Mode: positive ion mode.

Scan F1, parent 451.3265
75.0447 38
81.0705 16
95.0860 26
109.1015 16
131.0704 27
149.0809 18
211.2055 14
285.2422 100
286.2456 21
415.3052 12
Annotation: Likely formula C23H46O8 ([M+H]+, ion C23H47O8+). Class: Glycerolipids. Estimated probability 1.00. Retention 5.2 min.
Assigned peaks: 75.0447: C3H7O2+; 81.0705: C6H9+; 95.0860: C7H11+; 109.1015: C8H13+; 131.0704: C6H11O3+; 149.0809: C6H13O4+; 211.2055: C14H27O+; 285.2422: C17H33O3+; 415.3052: C23H43O6+

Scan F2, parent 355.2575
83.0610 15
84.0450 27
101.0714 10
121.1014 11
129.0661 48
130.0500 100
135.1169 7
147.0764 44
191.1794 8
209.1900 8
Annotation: Likely formula C19H34N2O4 ([M+H]+, ion C19H35N2O4+). Class: Carboxylic acids and derivatives. Estimated probability 0.97. Retention 4.9 min.
Assigned peaks: 83.0610: C4H7N2+; 84.0450: C4H6NO+; 101.0714: C4H9N2O+; 121.1014: C9H13+; 129.0661: C5H9N2O2+; 130.0500: C5H8NO3+; 135.1169: C10H15+; 147.0764: C5H11N2O3+; 191.1794: C14H23+; 209.1900: C14H25O+

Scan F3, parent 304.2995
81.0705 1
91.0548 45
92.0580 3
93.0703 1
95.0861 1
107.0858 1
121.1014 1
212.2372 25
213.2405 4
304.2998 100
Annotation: Composition C21H38N+; not identified further. Class: Benzene and substituted derivatives. Estimated probability 1.00. Retention 5.4 min.
Assigned peaks: 91.0548: C7H7+; 212.2372: C14H30N+; 304.2998: C21H38N+ precursor

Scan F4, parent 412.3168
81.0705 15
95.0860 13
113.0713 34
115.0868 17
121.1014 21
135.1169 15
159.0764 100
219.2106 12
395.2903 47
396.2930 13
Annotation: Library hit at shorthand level: FA 16:1 amide of citrulline | C22H41N3O4 | [M+H]+. Double-bond position and branching are not determined. Retention 5.2 min.
Assigned peaks: 81.0705: C6H9+; 95.0860: C7H11+; 113.0713: C5H9N2O+; 115.0868: C5H11N2O+; 121.1014: C9H13+; 135.1169: C10H15+; 159.0764: C6H11N2O3+; 219.2106: C16H27+; 395.2903: C22H39N2O4+

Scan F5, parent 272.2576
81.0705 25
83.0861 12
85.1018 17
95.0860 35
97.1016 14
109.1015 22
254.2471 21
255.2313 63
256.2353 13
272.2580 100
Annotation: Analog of Heptadecanoyl Ethanolamide (CCCCCCCCCCCCCCCCC(=O)NCCO); mass difference -42.0470, -C3H6. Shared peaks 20, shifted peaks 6. That gives C16H33NO2 ([M+H]+). Probably C3H6 fewer (shorter chain); the site is not known. The formula is firmer than the structure. Retention 5.3 min.
Assigned peaks: 81.0705: C6H9+; 83.0861: C6H11+; 85.1018: C6H13+; 95.0860: C7H11+; 97.1016: C7H13+; 109.1015: C8H13+; 254.2471: C16H32NO+; 255.2313: C16H31O2+; 272.2580: C16H34NO2+ precursor

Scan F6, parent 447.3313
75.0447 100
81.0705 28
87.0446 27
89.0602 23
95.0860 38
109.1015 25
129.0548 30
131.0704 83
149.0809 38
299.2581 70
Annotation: Likely formula C24H46O7 ([M+H]+, ion C24H47O7+). Estimated probability 0.91. Retention 5.4 min.
Assigned peaks: 75.0447: C3H7O2+; 81.0705: C6H9+; 87.0446: C4H7O2+; 95.0860: C7H11+; 109.1015: C8H13+; 129.0548: C6H9O3+; 131.0704: C6H11O3+; 149.0809: C6H13O4+; 299.2581: C18H35O3+

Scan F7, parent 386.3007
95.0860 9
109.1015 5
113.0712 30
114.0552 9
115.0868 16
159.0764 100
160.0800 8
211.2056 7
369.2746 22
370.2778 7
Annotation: Likely formula C20H39N3O4 ([M+H]+, ion C20H40N3O4+). Class: Carboxylic acids and derivatives. Estimated probability 0.85. Retention 5.1 min.
Possible structures for C20H39N3O4 [M+H]+ (probability): 0.12 Citrulline-C14:0, CCCCCCCCCCCCCC(=O)NC(CCCNC(N)=O)C(=O)O (in silico); 0.88 not listed
Assigned peaks: 95.0860: C7H11+; 109.1015: C8H13+; 113.0712: C5H9N2O+; 114.0552: C5H8NO2+; 115.0868: C5H11N2O+; 159.0764: C6H11N2O3+; 211.2056: C14H27O+; 369.2746: C20H37N2O4+

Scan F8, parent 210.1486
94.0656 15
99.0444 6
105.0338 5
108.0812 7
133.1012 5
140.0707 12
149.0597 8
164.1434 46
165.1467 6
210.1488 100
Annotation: Composition C12H20NO2+; not identified further. Estimated probability 1.00. Retention 4.8 min.
Assigned peaks: 94.0656: C6H8N+; 99.0444: C5H7O2+; 105.0338: C7H5O+; 108.0812: C7H10N+; 133.1012: C10H13+; 140.0707: C7H10NO2+; 164.1434: C11H18N+; 210.1488: C12H20NO2+ precursor

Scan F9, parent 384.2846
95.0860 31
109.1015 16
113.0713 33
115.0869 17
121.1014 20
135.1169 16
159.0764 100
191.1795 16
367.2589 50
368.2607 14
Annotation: C20H37N3O4, seen as [M+H]+: FA 14:1 amide of citrulline. Compound class: N-acyl amide. Retention 4.9 min.
Assigned peaks: 95.0860: C7H11+; 109.1015: C8H13+; 113.0713: C5H9N2O+; 115.0869: C5H11N2O+; 121.1014: C9H13+; 135.1169: C10H15+; 159.0764: C6H11N2O3+; 191.1795: C14H23+; 367.2589: C20H35N2O4+

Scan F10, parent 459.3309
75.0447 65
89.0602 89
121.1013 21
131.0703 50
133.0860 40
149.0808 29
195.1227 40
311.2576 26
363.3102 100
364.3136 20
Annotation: Composition C25H47O7+; not identified further. Estimated probability 0.92. Retention 5.3 min.
Assigned peaks: 75.0447: C3H7O2+; 121.1013: C9H13+; 131.0703: C6H11O3+; 149.0808: C6H13O4+; 195.1227: C8H19O5+; 311.2576: C19H35O3+; 363.3102: C20H43O5+

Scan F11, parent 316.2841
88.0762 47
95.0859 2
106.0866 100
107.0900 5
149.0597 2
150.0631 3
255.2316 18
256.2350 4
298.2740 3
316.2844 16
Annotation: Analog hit: Lauryl diethanolamide | CCCCCCCCCCCC(=O)N(CCO)CCO | [M+H]+ | delta +28.0313 | +C2H4. (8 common, 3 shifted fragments) Formula C18H37NO3, [M+H]+. Most simply C2H4 more (chain two carbons longer, or two methyls), position undetermined. Treat the relationship as a lead only. Retention 5.3 min.
Assigned peaks: 88.0762: C4H10NO+; 95.0859: C7H11+; 106.0866: C4H12NO2+; 255.2316: C16H31O2+; 298.2740: C18H36NO2+; 316.2844: C18H38NO3+ precursor

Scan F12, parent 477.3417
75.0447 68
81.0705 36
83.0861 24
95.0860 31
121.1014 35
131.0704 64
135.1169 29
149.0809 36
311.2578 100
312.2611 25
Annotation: Ion formula probably C25H49O8+. Estimated probability 0.65. Retention 5.4 min.
Possible structures for C25H48O8 [M+H]+ (probability): 0.21 CC(=CCC(=O)OCC(O)COCC(O)COCC(O)CO)CCCC(C)CCCC(C)C; 0.07 CCCCCCC(CCCCCCCCCCC(=O)OC)OC1OC(CO)C(O)C(O)C1O; 0.72 not listed
Assigned peaks: 75.0447: C3H7O2+; 81.0705: C6H9+; 83.0861: C6H11+; 95.0860: C7H11+; 121.1014: C9H13+; 131.0704: C6H11O3+; 135.1169: C10H15+; 149.0809: C6H13O4+; 311.2578: C19H35O3+

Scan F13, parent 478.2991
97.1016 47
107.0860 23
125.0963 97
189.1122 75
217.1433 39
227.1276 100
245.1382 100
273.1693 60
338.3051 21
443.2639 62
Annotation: Composition C23H44NO9+; not identified further. Class: Glycerolipids. Estimated probability 0.99. Retention 4.9 min.
Assigned peaks: 97.1016: C7H13+; 107.0860: C8H11+; 125.0963: C8H13O+; 189.1122: C9H17O4+; 217.1433: C11H21O4+; 227.1276: C12H19O4+; 245.1382: C12H21O5+; 273.1693: C14H25O5+; 338.3051: C21H40NO2+; 443.2639: C23H39O8+

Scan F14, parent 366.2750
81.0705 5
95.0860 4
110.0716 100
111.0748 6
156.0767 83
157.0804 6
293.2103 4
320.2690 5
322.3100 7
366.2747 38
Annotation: Likely formula C20H35N3O3 ([M+H]+, ion C20H36N3O3+). Estimated probability 0.95. Retention 4.8 min.
Possible structures for C20H35N3O3 [M+H]+ (probability): 0.14 C14:0 N-Acyl Histidine, CCCCCCCCCCCCCC(=O)NC(Cc1cnc[nH]1)C(=O)O; 0.86 not listed
Assigned peaks: 81.0705: C6H9+; 95.0860: C7H11+; 110.0716: C5H8N3+; 156.0767: C6H10N3O2+; 320.2690: C19H34N3O+; 366.2747: C20H36N3O3+ precursor

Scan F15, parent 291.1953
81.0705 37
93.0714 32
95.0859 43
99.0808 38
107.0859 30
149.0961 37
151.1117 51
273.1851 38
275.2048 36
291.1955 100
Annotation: Composition C18H27O3+; not identified further. Estimated probability 1.00. Retention 5.0 min.
Possible structures for C18H26O3 [M+H]+ (probability): 0.33 12-[(1Z,3Z)-hexa-1,3-dienoxy]dodeca-6,9,11-trienoic acid, CCC=CC=COC=CC=CCC=CCCCCC(=O)O; 0.67 not listed
Assigned peaks: 81.0705: C6H9+; 95.0859: C7H11+; 99.0808: C6H11O+; 107.0859: C8H11+; 149.0961: C10H13O+; 151.1117: C10H15O+; 273.1851: C18H25O2+; 291.1955: C18H27O3+ precursor

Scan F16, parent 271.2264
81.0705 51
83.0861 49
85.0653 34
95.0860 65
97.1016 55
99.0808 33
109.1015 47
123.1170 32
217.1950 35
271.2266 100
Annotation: Level 3: related to the [M+H]+ ion of 12-Hydroxy lauric acid, O=C(O)CCCCCCCCCCCO, with +C4H6 (+54.0470 Da). 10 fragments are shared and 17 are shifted. So [M+H]+ of C16H30O3. Treat the relationship as a lead only. Retention 5.3 min.
Assigned peaks: 81.0705: C6H9+; 83.0861: C6H11+; 85.0653: C5H9O+; 95.0860: C7H11+; 97.1016: C7H13+; 99.0808: C6H11O+; 109.1015: C8H13+; 123.1170: C9H15+; 217.1950: C16H25+; 271.2266: C16H31O3+ precursor

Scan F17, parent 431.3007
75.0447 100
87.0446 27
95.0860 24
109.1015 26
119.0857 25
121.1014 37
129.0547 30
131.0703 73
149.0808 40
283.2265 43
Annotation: Likely formula C23H42O7 ([M+H]+, ion C23H43O7+). Estimated probability 0.97. Retention 5.1 min.
Assigned peaks: 75.0447: C3H7O2+; 87.0446: C4H7O2+; 95.0860: C7H11+; 109.1015: C8H13+; 119.0857: C9H11+; 121.1014: C9H13+; 129.0547: C6H9O3+; 131.0703: C6H11O3+; 149.0808: C6H13O4+; 283.2265: C17H31O3+

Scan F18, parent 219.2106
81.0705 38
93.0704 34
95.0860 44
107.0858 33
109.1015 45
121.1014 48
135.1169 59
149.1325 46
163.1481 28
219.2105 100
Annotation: Composition C16H27+; not identified further. Estimated probability 1.00. Retention 5.2 min.
Assigned peaks: 81.0705: C6H9+; 93.0704: C7H9+; 95.0860: C7H11+; 107.0858: C8H11+; 109.1015: C8H13+; 121.1014: C9H13+; 135.1169: C10H15+; 149.1325: C11H17+; 163.1481: C12H19+; 219.2105: C16H27+ precursor

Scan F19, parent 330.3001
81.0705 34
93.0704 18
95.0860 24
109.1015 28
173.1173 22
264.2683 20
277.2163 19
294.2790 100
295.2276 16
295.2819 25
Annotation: Ion formula probably C19H40NO3+. Estimated probability 0.77. Retention 4.8 min.
Assigned peaks: 81.0705: C6H9+; 93.0704: C7H9+; 95.0860: C7H11+; 109.1015: C8H13+; 173.1173: C9H17O3+; 264.2683: C18H34N+; 294.2790: C19H36NO+

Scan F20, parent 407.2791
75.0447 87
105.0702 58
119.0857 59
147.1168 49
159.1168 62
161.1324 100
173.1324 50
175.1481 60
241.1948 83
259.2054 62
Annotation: Composition C24H39O5+; not identified further. Estimated probability 0.96. Retention 5.3 min.
Assigned peaks: 75.0447: C3H7O2+; 105.0702: C8H9+; 119.0857: C9H11+; 147.1168: C11H15+; 159.1168: C12H15+; 161.1324: C12H17+; 173.1324: C13H17+; 175.1481: C13H19+; 241.1948: C18H25+; 259.2054: C18H27O+

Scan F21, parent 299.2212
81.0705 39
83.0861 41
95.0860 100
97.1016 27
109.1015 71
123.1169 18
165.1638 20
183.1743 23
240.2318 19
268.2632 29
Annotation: Composition C17H31O4+; not identified further. Estimated probability 0.99. Retention 5.0 min.
Assigned peaks: 81.0705: C6H9+; 83.0861: C6H11+; 95.0860: C7H11+; 97.1016: C7H13+; 109.1015: C8H13+; 123.1169: C9H15+; 165.1638: C12H21+; 183.1743: C12H23O+

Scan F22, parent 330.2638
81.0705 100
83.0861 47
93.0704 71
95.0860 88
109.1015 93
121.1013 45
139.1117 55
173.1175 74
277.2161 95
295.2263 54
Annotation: Likely formula C18H32O4 ([M+NH4]+, ion C18H36NO4+). Estimated probability 0.96. Retention 4.9 min.
Assigned peaks: 81.0705: C6H9+; 83.0861: C6H11+; 93.0704: C7H9+; 95.0860: C7H11+; 109.1015: C8H13+; 121.1013: C9H13+; 139.1117: C9H15O+; 173.1175: C9H17O3+; 277.2161: C18H29O2+; 295.2263: C18H31O3+

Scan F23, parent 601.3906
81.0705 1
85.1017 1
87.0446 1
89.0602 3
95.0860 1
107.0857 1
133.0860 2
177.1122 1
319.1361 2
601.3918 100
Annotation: Likely formula C30H58O10 ([M+Na]+, ion C30H58NaO10+). This ion alone may not settle the call. Estimated probability 0.91. Retention 5.4 min.
Assigned peaks: 81.0705: C6H9+; 85.1017: C6H13+; 87.0446: C4H7O2+; 89.0602: C4H9O2+; 95.0860: C7H11+; 107.0857: C8H11+; 133.0860: C6H13O3+; 177.1122: C8H17O4+; 319.1361: C12H24NaO8+; 601.3918: C30H58NaO10+ precursor

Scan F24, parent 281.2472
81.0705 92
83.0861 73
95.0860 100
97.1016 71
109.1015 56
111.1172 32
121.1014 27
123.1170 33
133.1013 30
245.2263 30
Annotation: Composition C18H33O2+; not identified further. Class: Fatty Acyls. Estimated probability 1.00. Retention 5.1 min.
Assigned peaks: 81.0705: C6H9+; 83.0861: C6H11+; 95.0860: C7H11+; 97.1016: C7H13+; 109.1015: C8H13+; 111.1172: C8H15+; 121.1014: C9H13+; 123.1170: C9H15+; 133.1013: C10H13+; 245.2263: C18H29+

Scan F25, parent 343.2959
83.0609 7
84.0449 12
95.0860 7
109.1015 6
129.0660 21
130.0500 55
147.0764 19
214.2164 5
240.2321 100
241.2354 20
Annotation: Composition C19H39N2O3+; not identified further. Class: Carboxylic acids and derivatives. Estimated probability 0.98. Retention 4.9 min.
Assigned peaks: 83.0609: C4H7N2+; 84.0449: C4H6NO+; 95.0860: C7H11+; 109.1015: C8H13+; 129.0660: C5H9N2O2+; 130.0500: C5H8NO3+; 147.0764: C5H11N2O3+; 214.2164: C13H28NO+; 240.2321: C15H30NO+

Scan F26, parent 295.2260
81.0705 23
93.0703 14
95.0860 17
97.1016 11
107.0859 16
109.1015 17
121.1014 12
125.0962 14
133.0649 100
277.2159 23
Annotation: Composition C18H31O3+; not identified further. Estimated probability 1.00. Retention 4.8 min.
Assigned peaks: 81.0705: C6H9+; 93.0703: C7H9+; 95.0860: C7H11+; 97.1016: C7H13+; 107.0859: C8H11+; 109.1015: C8H13+; 121.1014: C9H13+; 125.0962: C8H13O+; 133.0649: C9H9O+; 277.2159: C18H29O2+

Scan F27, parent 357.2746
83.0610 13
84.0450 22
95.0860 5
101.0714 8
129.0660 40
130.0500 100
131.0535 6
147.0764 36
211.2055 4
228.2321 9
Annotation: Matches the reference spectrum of Gln-C14:0. Formula C19H36N2O4, ion [M+H]+, structure CCCCCCCCCCCCCC(=O)NC(CCC(N)=O)C(=O)O. Chain isomers are possible. Retention 5.1 min.
Assigned peaks: 83.0610: C4H7N2+; 84.0450: C4H6NO+; 95.0860: C7H11+; 101.0714: C4H9N2O+; 129.0660: C5H9N2O2+; 130.0500: C5H8NO3+; 147.0764: C5H11N2O3+; 211.2055: C14H27O+; 228.2321: C14H30NO+

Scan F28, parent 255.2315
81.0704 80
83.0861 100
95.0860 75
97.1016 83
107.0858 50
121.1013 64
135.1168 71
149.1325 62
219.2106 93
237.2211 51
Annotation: Composition C16H31O2+; not identified further. Class: Fatty Acyls. Estimated probability 1.00. Retention 5.4 min.
Assigned peaks: 81.0704: C6H9+; 83.0861: C6H11+; 95.0860: C7H11+; 97.1016: C7H13+; 107.0858: C8H11+; 121.1013: C9H13+; 135.1168: C10H15+; 219.2106: C16H27+; 237.2211: C16H29O+

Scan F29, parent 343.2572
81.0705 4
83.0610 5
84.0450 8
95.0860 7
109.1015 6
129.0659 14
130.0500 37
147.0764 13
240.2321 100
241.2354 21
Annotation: Likely formula C18H34N2O4 ([M+H]+, ion C18H35N2O4+). Estimated probability 0.74. Retention 4.9 min.
Assigned peaks: 83.0610: C4H7N2+; 84.0450: C4H6NO+; 95.0860: C7H11+; 109.1015: C8H13+; 129.0659: C5H9N2O2+; 130.0500: C5H8NO3+; 147.0764: C5H11N2O3+; 240.2321: C15H30NO+

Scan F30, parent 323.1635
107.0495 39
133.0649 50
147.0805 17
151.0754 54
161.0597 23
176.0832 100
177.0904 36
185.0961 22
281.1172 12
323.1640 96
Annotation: Level 4: C21H23O3+. Retention 5.0 min.
Assigned peaks: 107.0495: C7H7O+; 133.0649: C9H9O+; 147.0805: C10H11O+; 151.0754: C9H11O2+; 161.0597: C10H9O2+; 176.0832: C11H12O2+•; 177.0904: C11H13O2+; 185.0961: C13H13O+; 281.1172: C18H17O3+; 323.1640: C21H23O3+ precursor

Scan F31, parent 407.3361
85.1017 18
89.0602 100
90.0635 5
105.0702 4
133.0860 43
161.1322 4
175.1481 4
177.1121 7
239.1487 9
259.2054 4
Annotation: [M+H]+ of C22H46O6. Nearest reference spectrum Laureth-5, CCCCCCCCCCCCOCCOCCOCCOCCOCCO; the fit is partial, so an isomer is as likely. Chain, branch and double-bond positions are not determined. Retention 5.3 min.
Assigned peaks: 85.1017: C6H13+; 239.1487: C10H23O6+

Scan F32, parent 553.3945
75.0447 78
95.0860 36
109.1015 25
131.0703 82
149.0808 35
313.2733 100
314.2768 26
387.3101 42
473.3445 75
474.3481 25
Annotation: Likely formula C28H56O10 ([M+H]+, ion C28H57O10+). Class: Glycerolipids. Estimated probability 1.00. Retention 5.4 min.
Possible structures for C28H56O10 [M+H]+ (probability): 0.18 CCCCCCCCCCCCCCCC(=O)OCC(O)COCC(O)COCC(O)COCC(O)CO (in silico); 0.82 not listed
Assigned peaks: 75.0447: C3H7O2+; 95.0860: C7H11+; 109.1015: C8H13+; 131.0703: C6H11O3+; 149.0808: C6H13O4+; 313.2733: C19H37O3+; 387.3101: C22H43O5+

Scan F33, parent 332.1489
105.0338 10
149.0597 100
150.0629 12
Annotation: [M+NH4]+ of C18H18O5: Diethylene glycol dibenzoate, O=C(OCCOCCOC(=O)c1ccccc1)c1ccccc1. Class: Benzene and substituted derivatives. Estimated probability 0.97. Retention 5.1 min.
Possible structures for C18H18O5 [M+NH4]+ (probability): 0.97 Diethylene glycol dibenzoate, O=C(OCCOCCOC(=O)c1ccccc1)c1ccccc1; 0.03 not listed
Assigned peaks: 105.0338: C7H5O+ benzoyl; 149.0597: C9H9O2+ (piece *CCOC(=O)c1ccccc1)

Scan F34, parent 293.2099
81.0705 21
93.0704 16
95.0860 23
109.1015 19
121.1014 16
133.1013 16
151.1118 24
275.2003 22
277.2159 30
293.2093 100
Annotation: No confident match or formula. Retention 5.2 min.

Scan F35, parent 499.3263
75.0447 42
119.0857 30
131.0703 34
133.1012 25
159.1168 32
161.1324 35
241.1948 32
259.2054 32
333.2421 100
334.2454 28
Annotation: Composition C27H47O8+; not identified further. Estimated probability 0.97. Retention 5.2 min.
Assigned peaks: 75.0447: C3H7O2+; 119.0857: C9H11+; 131.0703: C6H11O3+; 133.1012: C10H13+; 159.1168: C12H15+; 161.1324: C12H17+; 241.1948: C18H25+; 259.2054: C18H27O+; 333.2421: C21H33O3+

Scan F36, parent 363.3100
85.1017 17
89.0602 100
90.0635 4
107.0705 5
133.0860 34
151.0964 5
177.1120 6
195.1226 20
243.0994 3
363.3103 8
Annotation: Composition C20H43O5+; not identified further. Class: Organooxygen compounds. Estimated probability 1.00. Retention 5.3 min.
Assigned peaks: 85.1017: C6H13+; 107.0705: C4H11O3+; 151.0964: C6H15O4+; 195.1226: C8H19O5+; 363.3103: C20H43O5+ precursor

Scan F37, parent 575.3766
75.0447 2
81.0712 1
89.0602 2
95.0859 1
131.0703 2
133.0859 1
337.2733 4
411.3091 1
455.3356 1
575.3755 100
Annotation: Likely formula C28H56O10 ([M+Na]+, ion C28H56NaO10+). Class: Glycerolipids. This ion alone may not settle the call. Estimated probability 0.93. Retention 5.4 min.
Assigned peaks: 75.0447: C3H7O2+; 89.0602: C4H9O2+; 95.0859: C7H11+; 131.0703: C6H11O3+; 133.0859: C6H13O3+; 337.2733: C19H38NaO3+; 411.3091: C22H44NaO5+; 575.3755: C28H56NaO10+ precursor

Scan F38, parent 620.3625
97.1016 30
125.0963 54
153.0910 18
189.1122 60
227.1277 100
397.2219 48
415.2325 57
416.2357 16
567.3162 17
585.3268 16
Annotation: Ion formula probably C30H54NO12+. Retention 4.9 min.
Assigned peaks: 97.1016: C7H13+; 125.0963: C8H13O+; 153.0910: C9H13O2+; 189.1122: C9H17O4+; 227.1277: C12H19O4+; 397.2219: C21H33O7+; 415.2325: C21H35O8+; 567.3162: C30H47O10+; 585.3268: C30H49O11+

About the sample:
Source: Homo sapiens
Acquired on: Q Exactive
Preparation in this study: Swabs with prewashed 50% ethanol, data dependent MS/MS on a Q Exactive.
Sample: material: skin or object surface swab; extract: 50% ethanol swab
Dataset: MS Group 4 Person 4.1 through 4.4
Accession: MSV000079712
